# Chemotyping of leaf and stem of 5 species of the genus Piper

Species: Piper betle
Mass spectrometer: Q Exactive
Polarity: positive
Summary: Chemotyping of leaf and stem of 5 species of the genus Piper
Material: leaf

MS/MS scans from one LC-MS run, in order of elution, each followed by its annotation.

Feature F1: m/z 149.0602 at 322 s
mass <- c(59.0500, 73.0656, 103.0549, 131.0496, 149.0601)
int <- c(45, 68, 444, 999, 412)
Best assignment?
Likely formula C9H8O2 ([M+H]+, ion C9H9O2+).
Chance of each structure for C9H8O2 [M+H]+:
Cinnamic acid, O=C(O)C=Cc1ccccc1, p=0.36
not listed, p=0.64
Peak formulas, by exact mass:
103.0549 C8H7+ (loss of CH2O2)
131.0496 C9H7O+ (loss of H2O)
149.0601 C9H9O2+ precursor

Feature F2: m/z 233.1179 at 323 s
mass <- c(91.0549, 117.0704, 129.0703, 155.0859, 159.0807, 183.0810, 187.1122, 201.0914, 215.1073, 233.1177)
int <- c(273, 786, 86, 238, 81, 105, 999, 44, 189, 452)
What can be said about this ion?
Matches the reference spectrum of Dihydrokavain. Formula C14H16O3, ion [M+H]+, structure COC1=CC(=O)OC(CCc2ccccc2)C1.
Peak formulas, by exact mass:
91.0549 C7H7+ benzyl/tropylium
117.0704 C9H9+ (loss of C5H8O3)
129.0703 C10H9+ (loss of C4H8O3)
155.0859 C12H11+ (loss of C2H6O3)
159.0807 C11H11O+ (loss of C3H6O2)
183.0810 C13H11O+ (loss of CH6O2)
187.1122 C13H15O+ (loss of CH2O2)
201.0914 C13H13O2+ (loss of CH4O)
215.1073 C14H15O2+ (loss of H2O)
233.1177 C14H17O3+ precursor

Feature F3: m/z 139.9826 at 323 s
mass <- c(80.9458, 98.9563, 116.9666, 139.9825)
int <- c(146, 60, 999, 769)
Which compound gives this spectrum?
Not annotated.

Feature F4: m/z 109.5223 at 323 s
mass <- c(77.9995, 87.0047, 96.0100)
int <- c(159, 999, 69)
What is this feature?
No annotation.

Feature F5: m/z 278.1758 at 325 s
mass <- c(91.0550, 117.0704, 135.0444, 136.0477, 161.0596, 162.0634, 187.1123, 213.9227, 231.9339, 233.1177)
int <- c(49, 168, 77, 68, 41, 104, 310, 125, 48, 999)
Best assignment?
Composition C16H24NO3+; not identified further.
Peak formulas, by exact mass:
91.0550 C7H7+ (loss of C9H17NO3)
117.0704 C9H9+ (loss of C7H15NO3)
135.0444 C8H7O2+ (loss of C8H17NO)
161.0596 C10H9O2+ (loss of C6H15NO)
187.1123 C13H15O+ (loss of C3H9NO2)
233.1177 C14H17O3+ (loss of C2H7N)

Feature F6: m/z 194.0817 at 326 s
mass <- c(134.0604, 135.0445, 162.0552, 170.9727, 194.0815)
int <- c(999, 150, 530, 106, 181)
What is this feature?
Composition C10H12NO3+; not identified further.
Peak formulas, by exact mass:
134.0604 C8H8NO+ (loss of C2H4O2)
135.0445 C8H7O2+ (loss of C2H5NO)
162.0552 C9H8NO2+ (loss of CH4O)
194.0815 C10H12NO3+ precursor

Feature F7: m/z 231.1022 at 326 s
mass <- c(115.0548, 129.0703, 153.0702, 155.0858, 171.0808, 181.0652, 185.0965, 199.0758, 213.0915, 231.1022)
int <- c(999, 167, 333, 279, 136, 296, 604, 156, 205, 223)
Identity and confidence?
Neutral formula C14H14O3 ([M+H]+); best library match Kawain, SMILES COC1=CC(=O)OC(C=Cc2ccccc2)C1.
Peak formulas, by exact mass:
115.0548 C9H7+ (loss of C5H8O3)
129.0703 C10H9+ (loss of C4H6O3)
153.0702 C12H9+ (loss of C2H6O3)
155.0858 C12H11+ (loss of C2H4O3)
171.0808 C12H11O+ (loss of C2H4O2)
181.0652 C13H9O+ (loss of CH6O2)
185.0965 C13H13O+ (loss of CH2O2)
199.0758 C13H11O2+ (loss of CH4O)
213.0915 C14H13O2+ (loss of H2O)
231.1022 C14H15O3+ precursor

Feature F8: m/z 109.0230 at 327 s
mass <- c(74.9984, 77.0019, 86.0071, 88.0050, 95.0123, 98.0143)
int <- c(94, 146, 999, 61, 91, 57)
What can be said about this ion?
Unassigned.

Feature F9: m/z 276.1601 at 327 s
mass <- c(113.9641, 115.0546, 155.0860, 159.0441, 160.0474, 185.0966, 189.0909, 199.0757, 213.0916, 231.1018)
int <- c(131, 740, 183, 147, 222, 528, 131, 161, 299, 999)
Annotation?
Composition C16H22NO3+; not identified further.
Peak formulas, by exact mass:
115.0546 C9H7+ (loss of C7H15NO3)
155.0860 C12H11+ (loss of C4H11NO3)
159.0441 C10H7O2+ (loss of C6H15NO)
185.0966 C13H13O+ (loss of C3H9NO2)
189.0909 C12H13O2+ (loss of C4H9NO)
199.0757 C13H11O2+ (loss of C3H11NO)
213.0916 C14H13O2+ (loss of C2H9NO)
231.1018 C14H15O3+ (loss of C2H7N)

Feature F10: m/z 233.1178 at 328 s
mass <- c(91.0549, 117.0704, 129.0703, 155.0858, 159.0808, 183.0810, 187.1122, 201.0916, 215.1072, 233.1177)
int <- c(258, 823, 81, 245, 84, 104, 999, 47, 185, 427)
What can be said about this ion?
C14H16O3, seen as [M+H]+. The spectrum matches Dihydrokavain, COC1=CC(=O)OC(CCc2ccccc2)C1 (MSI level 2). May be an in-source fragment of F5.
Peak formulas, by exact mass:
91.0549 C7H7+ benzyl/tropylium
117.0704 C9H9+ (loss of C5H8O3)
129.0703 C10H9+ (loss of C4H8O3)
155.0858 C12H11+ (loss of C2H6O3)
159.0808 C11H11O+ (loss of C3H6O2)
183.0810 C13H11O+ (loss of CH6O2)
187.1122 C13H15O+ (loss of CH2O2)
201.0916 C13H13O2+ (loss of CH4O)
215.1072 C14H15O2+ (loss of H2O)
233.1177 C14H17O3+ precursor

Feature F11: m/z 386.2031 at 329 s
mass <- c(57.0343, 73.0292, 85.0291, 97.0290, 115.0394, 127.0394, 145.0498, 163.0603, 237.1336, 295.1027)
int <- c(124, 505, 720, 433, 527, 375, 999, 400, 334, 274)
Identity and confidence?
Likely formula C15H28O10 ([M+NH4]+, ion C15H32NO10+).
Chance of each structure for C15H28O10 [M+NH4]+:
CCCCOC1OC(COC2OCC(O)C(O)C2O)C(O)C(O)C1O (in silico), p=0.07
CCC(C)OC1OC(COC2OCC(O)C(O)C2O)C(O)C(O)C1O (in silico), p=0.05
CC(C)COC1OC(COC2OCC(O)C(O)C2O)C(O)C(O)C1O (in silico), p=0.04
not listed, p=0.84
Peak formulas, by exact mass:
57.0343 C3H5O+
73.0292 C3H5O2+
85.0291 C4H5O2+
97.0290 C5H5O2+
115.0394 C5H7O3+
127.0394 C6H7O3+
145.0498 C6H9O4+
163.0603 C6H11O5+
237.1336 C10H21O6+ (loss of C5H11NO4)

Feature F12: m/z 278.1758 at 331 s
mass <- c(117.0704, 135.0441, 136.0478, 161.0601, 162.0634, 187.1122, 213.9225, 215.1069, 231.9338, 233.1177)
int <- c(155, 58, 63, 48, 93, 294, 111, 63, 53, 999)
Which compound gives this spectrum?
Composition C16H24NO3+; not identified further.
Peak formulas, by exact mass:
117.0704 C9H9+ (loss of C7H15NO3)
135.0441 C8H7O2+ (loss of C8H17NO)
161.0601 C10H9O2+ (loss of C6H15NO)
187.1122 C13H15O+ (loss of C3H9NO2)
215.1069 C14H15O2+ (loss of C2H9NO)
233.1177 C14H17O3+ (loss of C2H7N)

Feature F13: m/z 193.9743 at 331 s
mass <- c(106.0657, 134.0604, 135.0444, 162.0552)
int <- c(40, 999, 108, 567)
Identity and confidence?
Not annotated.

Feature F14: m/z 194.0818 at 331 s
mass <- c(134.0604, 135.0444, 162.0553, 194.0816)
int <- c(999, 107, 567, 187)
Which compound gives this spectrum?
Composition C10H12NO3+; not identified further.
Peak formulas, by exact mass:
134.0604 C8H8NO+ (loss of C2H4O2)
135.0444 C8H7O2+ (loss of C2H5NO)
162.0553 C9H8NO2+ (loss of CH4O)
194.0816 C10H12NO3+ precursor

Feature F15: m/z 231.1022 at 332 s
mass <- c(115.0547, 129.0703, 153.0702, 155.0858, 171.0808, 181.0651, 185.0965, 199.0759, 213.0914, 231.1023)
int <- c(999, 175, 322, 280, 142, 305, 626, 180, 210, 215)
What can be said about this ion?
Kawain, C14H14O3, [M+H]+, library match (level 2). SMILES COC1=CC(=O)OC(C=Cc2ccccc2)C1.
Peak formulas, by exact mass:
115.0547 C9H7+ (loss of C5H8O3)
129.0703 C10H9+ (loss of C4H6O3)
153.0702 C12H9+ (loss of C2H6O3)
155.0858 C12H11+ (loss of C2H4O3)
171.0808 C12H11O+ (loss of C2H4O2)
181.0651 C13H9O+ (loss of CH6O2)
185.0965 C13H13O+ (loss of CH2O2)
199.0759 C13H11O2+ (loss of CH4O)
213.0914 C14H13O2+ (loss of H2O)
231.1023 C14H15O3+ precursor

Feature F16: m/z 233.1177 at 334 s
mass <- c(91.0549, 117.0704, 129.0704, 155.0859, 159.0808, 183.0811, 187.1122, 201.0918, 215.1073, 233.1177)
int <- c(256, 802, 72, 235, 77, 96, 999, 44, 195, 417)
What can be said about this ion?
[M+H]+ of Dihydrokavain (C14H16O3); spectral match. COC1=CC(=O)OC(CCc2ccccc2)C1 Possibly an in-source product of F12.
Peak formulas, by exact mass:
91.0549 C7H7+ benzyl/tropylium
117.0704 C9H9+ (loss of C5H8O3)
129.0704 C10H9+ (loss of C4H8O3)
155.0859 C12H11+ (loss of C2H6O3)
159.0808 C11H11O+ (loss of C3H6O2)
183.0811 C13H11O+ (loss of CH6O2)
187.1122 C13H15O+ (loss of CH2O2)
201.0918 C13H13O2+ (loss of CH4O)
215.1073 C14H15O2+ (loss of H2O)
233.1177 C14H17O3+ precursor

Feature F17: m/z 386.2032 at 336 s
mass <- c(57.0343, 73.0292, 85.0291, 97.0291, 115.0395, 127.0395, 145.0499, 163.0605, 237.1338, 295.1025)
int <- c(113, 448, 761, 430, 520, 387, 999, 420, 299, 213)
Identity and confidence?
Likely formula C15H28O10 ([M+NH4]+, ion C15H32NO10+).
Chance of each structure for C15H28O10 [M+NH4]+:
CCCCOC1OC(COC2OCC(O)C(O)C2O)C(O)C(O)C1O (in silico), p=0.07
CCC(C)OC1OC(COC2OCC(O)C(O)C2O)C(O)C(O)C1O (in silico), p=0.05
CC(C)COC1OC(COC2OCC(O)C(O)C2O)C(O)C(O)C1O (in silico), p=0.04
not listed, p=0.84
Peak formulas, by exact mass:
57.0343 C3H5O+
73.0292 C3H5O2+
85.0291 C4H5O2+
97.0291 C5H5O2+
115.0395 C5H7O3+
127.0395 C6H7O3+
145.0499 C6H9O4+
163.0605 C6H11O5+
237.1338 C10H21O6+ (loss of C5H11NO4)

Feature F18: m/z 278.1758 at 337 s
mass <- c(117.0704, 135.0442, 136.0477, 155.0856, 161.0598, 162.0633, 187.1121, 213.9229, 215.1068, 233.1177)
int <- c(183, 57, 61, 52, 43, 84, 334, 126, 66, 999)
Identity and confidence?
Composition C16H24NO3+; not identified further.
Peak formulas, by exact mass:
117.0704 C9H9+ (loss of C7H15NO3)
135.0442 C8H7O2+ (loss of C8H17NO)
161.0598 C10H9O2+ (loss of C6H15NO)
187.1121 C13H15O+ (loss of C3H9NO2)
215.1068 C14H15O2+ (loss of C2H9NO)
233.1177 C14H17O3+ (loss of C2H7N)

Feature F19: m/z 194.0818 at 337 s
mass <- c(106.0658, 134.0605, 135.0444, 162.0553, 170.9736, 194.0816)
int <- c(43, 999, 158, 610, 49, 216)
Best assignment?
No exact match. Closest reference: Sinapyl alcohol, COc1cc(C=CCO)cc(OC)c1O ([M+H-H2O]+ 193.0859), shifted by +0.9952 (+N -CH). That gives C10H12NO3+. The formula is firmer than the structure.
Peak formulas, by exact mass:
106.0658 C7H8N+ (loss of C3H4O3)
134.0605 C8H8NO+ (loss of C2H4O2)
135.0444 C8H7O2+ (loss of C2H5NO)
162.0553 C9H8NO2+ (loss of CH4O)
194.0816 C10H12NO3+ precursor

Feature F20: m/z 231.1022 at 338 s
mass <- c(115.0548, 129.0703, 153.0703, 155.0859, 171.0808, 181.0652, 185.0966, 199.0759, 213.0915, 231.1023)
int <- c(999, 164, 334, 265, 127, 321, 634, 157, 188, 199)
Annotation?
Putatively Kawain (C14H14O3, [M+H]+): COC1=CC(=O)OC(C=Cc2ccccc2)C1.
Peak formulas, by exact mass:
115.0548 C9H7+ (loss of C5H8O3)
129.0703 C10H9+ (loss of C4H6O3)
153.0703 C12H9+ (loss of C2H6O3)
155.0859 C12H11+ (loss of C2H4O3)
171.0808 C12H11O+ (loss of C2H4O2)
181.0652 C13H9O+ (loss of CH6O2)
185.0966 C13H13O+ (loss of CH2O2)
199.0759 C13H11O2+ (loss of CH4O)
213.0915 C14H13O2+ (loss of H2O)
231.1023 C14H15O3+ precursor

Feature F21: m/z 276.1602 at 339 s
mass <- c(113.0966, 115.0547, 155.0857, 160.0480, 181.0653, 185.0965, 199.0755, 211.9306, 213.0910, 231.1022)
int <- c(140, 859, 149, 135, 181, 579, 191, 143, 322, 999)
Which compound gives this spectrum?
Composition C16H22NO3+; not identified further.
Peak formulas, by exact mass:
113.0966 C7H13O+ (loss of C9H9NO2)
115.0547 C9H7+ (loss of C7H15NO3)
155.0857 C12H11+ (loss of C4H11NO3)
181.0653 C13H9O+ (loss of C3H13NO2)
185.0965 C13H13O+ (loss of C3H9NO2)
199.0755 C13H11O2+ (loss of C3H11NO)
213.0910 C14H13O2+ (loss of C2H9NO)
231.1022 C14H15O3+ (loss of C2H7N)

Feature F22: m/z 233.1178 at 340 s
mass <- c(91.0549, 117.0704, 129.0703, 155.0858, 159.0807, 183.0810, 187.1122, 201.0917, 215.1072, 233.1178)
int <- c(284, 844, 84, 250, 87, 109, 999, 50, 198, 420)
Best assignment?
Level 2: Dihydrokavain | C14H16O3 | [M+H]+ | COC1=CC(=O)OC(CCc2ccccc2)C1 May be an in-source fragment of F18.
Peak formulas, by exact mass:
91.0549 C7H7+ benzyl/tropylium
117.0704 C9H9+ (loss of C5H8O3)
129.0703 C10H9+ (loss of C4H8O3)
155.0858 C12H11+ (loss of C2H6O3)
159.0807 C11H11O+ (loss of C3H6O2)
183.0810 C13H11O+ (loss of CH6O2)
187.1122 C13H15O+ (loss of CH2O2)
201.0917 C13H13O2+ (loss of CH4O)
215.1072 C14H15O2+ (loss of H2O)
233.1178 C14H17O3+ precursor

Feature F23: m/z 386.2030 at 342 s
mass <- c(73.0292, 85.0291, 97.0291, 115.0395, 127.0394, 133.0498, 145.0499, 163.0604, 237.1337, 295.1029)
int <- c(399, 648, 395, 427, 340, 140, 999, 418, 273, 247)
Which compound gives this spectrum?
Likely formula C15H28O10 ([M+NH4]+, ion C15H32NO10+).
Chance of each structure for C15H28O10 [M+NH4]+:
CCCCOC1OC(COC2OCC(O)C(O)C2O)C(O)C(O)C1O (in silico), p=0.07
CCC(C)OC1OC(COC2OCC(O)C(O)C2O)C(O)C(O)C1O (in silico), p=0.05
CC(C)COC1OC(COC2OCC(O)C(O)C2O)C(O)C(O)C1O (in silico), p=0.04
not listed, p=0.84
Peak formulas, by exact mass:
73.0292 C3H5O2+
85.0291 C4H5O2+
97.0291 C5H5O2+
115.0395 C5H7O3+
127.0394 C6H7O3+
133.0498 C5H9O4+
145.0499 C6H9O4+
163.0604 C6H11O5+
237.1337 C10H21O6+ (loss of C5H11NO4)

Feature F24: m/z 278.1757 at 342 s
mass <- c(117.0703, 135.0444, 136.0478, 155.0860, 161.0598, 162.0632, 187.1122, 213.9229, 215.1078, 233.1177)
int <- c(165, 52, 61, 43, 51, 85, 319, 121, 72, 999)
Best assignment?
Composition C16H24NO3+; not identified further.
Peak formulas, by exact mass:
117.0703 C9H9+ (loss of C7H15NO3)
135.0444 C8H7O2+ (loss of C8H17NO)
161.0598 C10H9O2+ (loss of C6H15NO)
187.1122 C13H15O+ (loss of C3H9NO2)
215.1078 C14H15O2+ (loss of C2H9NO)
233.1177 C14H17O3+ (loss of C2H7N)

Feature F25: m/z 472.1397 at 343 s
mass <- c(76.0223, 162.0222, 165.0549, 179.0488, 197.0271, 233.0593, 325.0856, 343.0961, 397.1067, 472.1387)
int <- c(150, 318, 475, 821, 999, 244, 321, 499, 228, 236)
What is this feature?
Likely formula C19H25N3O9S ([M+H]+, ion C19H26N3O9S+). Class: Carboxylic acids and derivatives.
Peak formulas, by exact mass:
76.0223 C2H6NS+
162.0222 C5H8NO3S+
165.0549 C9H9O3+
197.0271 C9H9O3S+
325.0856 C14H17N2O5S+ (loss of C5H9NO4)
343.0961 C14H19N2O6S+ (loss of C5H7NO3)
397.1067 C17H21N2O7S+ (loss of C2H5NO2)
472.1387 C19H26N3O9S+ precursor

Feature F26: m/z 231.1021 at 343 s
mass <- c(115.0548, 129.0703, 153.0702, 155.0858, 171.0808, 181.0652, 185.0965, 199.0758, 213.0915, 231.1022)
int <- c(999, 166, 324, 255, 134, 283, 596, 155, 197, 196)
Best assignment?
[M+H]+, C14H14O3, COC1=CC(=O)OC(C=Cc2ccccc2)C1, Kawain [level 2].
Peak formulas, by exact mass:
115.0548 C9H7+ (loss of C5H8O3)
129.0703 C10H9+ (loss of C4H6O3)
153.0702 C12H9+ (loss of C2H6O3)
155.0858 C12H11+ (loss of C2H4O3)
171.0808 C12H11O+ (loss of C2H4O2)
181.0652 C13H9O+ (loss of CH6O2)
185.0965 C13H13O+ (loss of CH2O2)
199.0758 C13H11O2+ (loss of CH4O)
213.0915 C14H13O2+ (loss of H2O)
231.1022 C14H15O3+ precursor

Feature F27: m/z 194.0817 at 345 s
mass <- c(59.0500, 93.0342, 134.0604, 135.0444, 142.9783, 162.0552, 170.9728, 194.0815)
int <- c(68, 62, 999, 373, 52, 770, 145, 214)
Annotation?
Composition C10H12NO3+; not identified further.
Peak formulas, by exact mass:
59.0500 C3H7O+ (loss of C7H5NO2)
93.0342 C6H5O+ (loss of C4H7NO2)
134.0604 C8H8NO+ (loss of C2H4O2)
135.0444 C8H7O2+ (loss of C2H5NO)
162.0552 C9H8NO2+ (loss of CH4O)
194.0815 C10H12NO3+ precursor

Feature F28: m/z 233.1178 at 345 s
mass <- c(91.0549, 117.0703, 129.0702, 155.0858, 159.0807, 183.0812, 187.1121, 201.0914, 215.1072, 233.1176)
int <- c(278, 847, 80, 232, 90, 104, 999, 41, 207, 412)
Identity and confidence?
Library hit: Dihydrokavain; C14H16O3; [M+H]+; COC1=CC(=O)OC(CCc2ccccc2)C1. May be an in-source fragment of F24.
Peak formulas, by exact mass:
91.0549 C7H7+ benzyl/tropylium
117.0703 C9H9+ (loss of C5H8O3)
129.0702 C10H9+ (loss of C4H8O3)
155.0858 C12H11+ (loss of C2H6O3)
159.0807 C11H11O+ (loss of C3H6O2)
183.0812 C13H11O+ (loss of CH6O2)
187.1121 C13H15O+ (loss of CH2O2)
201.0914 C13H13O2+ (loss of CH4O)
215.1072 C14H15O2+ (loss of H2O)
233.1176 C14H17O3+ precursor

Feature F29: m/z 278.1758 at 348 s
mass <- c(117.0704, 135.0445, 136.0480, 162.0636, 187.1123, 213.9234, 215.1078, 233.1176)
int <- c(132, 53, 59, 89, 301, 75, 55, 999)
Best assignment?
Composition C16H24NO3+; not identified further.
Peak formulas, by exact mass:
117.0704 C9H9+ (loss of C7H15NO3)
135.0445 C8H7O2+ (loss of C8H17NO)
187.1123 C13H15O+ (loss of C3H9NO2)
215.1078 C14H15O2+ (loss of C2H9NO)
233.1176 C14H17O3+ (loss of C2H7N)

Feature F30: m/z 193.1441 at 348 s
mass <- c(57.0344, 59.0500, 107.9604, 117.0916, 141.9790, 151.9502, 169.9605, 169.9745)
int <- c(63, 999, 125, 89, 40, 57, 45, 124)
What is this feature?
Likely formula C9H20O4 ([M+H]+, ion C9H21O4+).
Chance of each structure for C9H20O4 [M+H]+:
2-[2-(2-hydroxypropoxy)propoxy]propan-1-ol, CC(O)COC(C)COC(C)CO, p=0.19
3-[3-(3-hydroxypropoxy)propoxy]propan-1-ol, OCCCOCCCOCCCO, p=0.05
1-[2-(2-hydroxypropoxy)propoxy]propan-2-ol, CC(O)COCC(C)OCC(C)O, p=0.03
not listed, p=0.73
Peak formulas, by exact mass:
57.0344 C3H5O+ (loss of C6H16O3)
59.0500 C3H7O+ (loss of C6H14O3)
117.0916 C6H13O2+ (loss of C3H8O2)

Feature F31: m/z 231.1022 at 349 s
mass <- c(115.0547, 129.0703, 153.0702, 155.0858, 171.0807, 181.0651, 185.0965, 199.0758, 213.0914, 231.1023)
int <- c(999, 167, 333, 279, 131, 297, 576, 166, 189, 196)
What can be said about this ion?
Neutral formula C14H14O3 ([M+H]+); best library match Kawain, SMILES COC1=CC(=O)OC(C=Cc2ccccc2)C1.
Peak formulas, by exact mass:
115.0547 C9H7+ (loss of C5H8O3)
129.0703 C10H9+ (loss of C4H6O3)
153.0702 C12H9+ (loss of C2H6O3)
155.0858 C12H11+ (loss of C2H4O3)
171.0807 C12H11O+ (loss of C2H4O2)
181.0651 C13H9O+ (loss of CH6O2)
185.0965 C13H13O+ (loss of CH2O2)
199.0758 C13H11O2+ (loss of CH4O)
213.0914 C14H13O2+ (loss of H2O)
231.1023 C14H15O3+ precursor

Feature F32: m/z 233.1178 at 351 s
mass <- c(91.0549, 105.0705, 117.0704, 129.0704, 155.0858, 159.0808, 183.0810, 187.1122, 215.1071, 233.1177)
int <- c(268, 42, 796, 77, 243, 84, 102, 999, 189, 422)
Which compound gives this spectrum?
Putatively Dihydrokavain (C14H16O3, [M+H]+): COC1=CC(=O)OC(CCc2ccccc2)C1 May be an in-source fragment of F29.
Peak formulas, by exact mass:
91.0549 C7H7+ benzyl/tropylium
105.0705 C8H9+ (loss of C6H8O3)
117.0704 C9H9+ (loss of C5H8O3)
129.0704 C10H9+ (loss of C4H8O3)
155.0858 C12H11+ (loss of C2H6O3)
159.0808 C11H11O+ (loss of C3H6O2)
183.0810 C13H11O+ (loss of CH6O2)
187.1122 C13H15O+ (loss of CH2O2)
215.1071 C14H15O2+ (loss of H2O)
233.1177 C14H17O3+ precursor

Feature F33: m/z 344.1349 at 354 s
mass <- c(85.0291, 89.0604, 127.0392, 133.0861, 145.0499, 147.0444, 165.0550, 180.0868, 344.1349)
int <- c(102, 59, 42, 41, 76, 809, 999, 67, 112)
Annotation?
Likely formula C15H18O8 ([M+NH4]+, ion C15H22NO8+). Class: Organooxygen compounds.
Chance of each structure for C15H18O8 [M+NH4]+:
O=C(O)C=Cc1ccc(OC2OC(CO)C(O)C(O)C2O)cc1, p=0.30
Coumaroyl Hexoside, O=C(C=Cc1ccc(O)cc1)OC1OC(CO)C(O)C(O)C1O, p=0.08
O=C(O)C=Cc1ccccc1OC1OC(CO)C(O)C(O)C1O, p=0.05
not listed, p=0.57
Peak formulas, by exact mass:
85.0291 C4H5O2+
89.0604 C4H9O2+
127.0392 C6H7O3+
133.0861 C6H13O3+
145.0499 C6H9O4+ (loss of C9H13NO4)
147.0444 C9H7O2+ (loss of C6H15NO6)
165.0550 C9H9O3+ (loss of C6H13NO5)
180.0868 C6H14NO5+ (loss of C9H8O3)
344.1349 C15H22NO8+ precursor

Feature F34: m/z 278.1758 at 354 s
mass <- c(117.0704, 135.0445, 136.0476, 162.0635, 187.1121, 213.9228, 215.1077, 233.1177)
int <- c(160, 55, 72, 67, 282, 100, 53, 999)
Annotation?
Composition C16H24NO3+; not identified further.
Peak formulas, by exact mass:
117.0704 C9H9+ (loss of C7H15NO3)
135.0445 C8H7O2+ (loss of C8H17NO)
187.1121 C13H15O+ (loss of C3H9NO2)
215.1077 C14H15O2+ (loss of C2H9NO)
233.1177 C14H17O3+ (loss of C2H7N)

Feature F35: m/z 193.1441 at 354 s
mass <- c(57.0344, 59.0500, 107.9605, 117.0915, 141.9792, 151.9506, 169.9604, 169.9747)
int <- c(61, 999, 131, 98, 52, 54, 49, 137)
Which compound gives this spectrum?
Likely formula C9H20O4 ([M+H]+, ion C9H21O4+).
Chance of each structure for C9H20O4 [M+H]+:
2-[2-(2-hydroxypropoxy)propoxy]propan-1-ol, CC(O)COC(C)COC(C)CO, p=0.19
3-[3-(3-hydroxypropoxy)propoxy]propan-1-ol, OCCCOCCCOCCCO, p=0.05
1-[2-(2-hydroxypropoxy)propoxy]propan-2-ol, CC(O)COCC(C)OCC(C)O, p=0.03
not listed, p=0.73
Peak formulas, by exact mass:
57.0344 C3H5O+ (loss of C6H16O3)
59.0500 C3H7O+ (loss of C6H14O3)
117.0915 C6H13O2+ (loss of C3H8O2)

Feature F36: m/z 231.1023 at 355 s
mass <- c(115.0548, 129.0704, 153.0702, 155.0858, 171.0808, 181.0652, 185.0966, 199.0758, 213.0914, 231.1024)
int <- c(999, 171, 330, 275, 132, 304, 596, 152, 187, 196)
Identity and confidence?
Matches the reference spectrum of Kawain. Formula C14H14O3, ion [M+H]+, structure COC1=CC(=O)OC(C=Cc2ccccc2)C1.
Peak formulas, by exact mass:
115.0548 C9H7+ (loss of C5H8O3)
129.0704 C10H9+ (loss of C4H6O3)
153.0702 C12H9+ (loss of C2H6O3)
155.0858 C12H11+ (loss of C2H4O3)
171.0808 C12H11O+ (loss of C2H4O2)
181.0652 C13H9O+ (loss of CH6O2)
185.0966 C13H13O+ (loss of CH2O2)
199.0758 C13H11O2+ (loss of CH4O)
213.0914 C14H13O2+ (loss of H2O)
231.1024 C14H15O3+ precursor

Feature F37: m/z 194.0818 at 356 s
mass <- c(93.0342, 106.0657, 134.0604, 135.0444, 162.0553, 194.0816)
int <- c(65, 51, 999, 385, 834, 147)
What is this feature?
Composition C10H12NO3+; not identified further.
Peak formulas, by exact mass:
93.0342 C6H5O+ (loss of C4H7NO2)
106.0657 C7H8N+ (loss of C3H4O3)
134.0604 C8H8NO+ (loss of C2H4O2)
135.0444 C8H7O2+ (loss of C2H5NO)
162.0553 C9H8NO2+ (loss of CH4O)
194.0816 C10H12NO3+ precursor

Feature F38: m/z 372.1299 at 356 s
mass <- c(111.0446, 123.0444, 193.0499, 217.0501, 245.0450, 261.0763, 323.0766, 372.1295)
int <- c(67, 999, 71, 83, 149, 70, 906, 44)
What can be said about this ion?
Likely formula C16H18O9 ([M+NH4]+, ion C16H22NO9+).
Peak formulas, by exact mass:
111.0446 C6H7O2+
123.0444 C7H7O2+
193.0499 C10H9O4+ (loss of C6H13NO5)
245.0450 C13H9O5+ (loss of C3H13NO4)
261.0763 C14H13O5+ (loss of C2H9NO4)
323.0766 C15H15O8+ (loss of CH7NO)
372.1295 C16H22NO9+ precursor
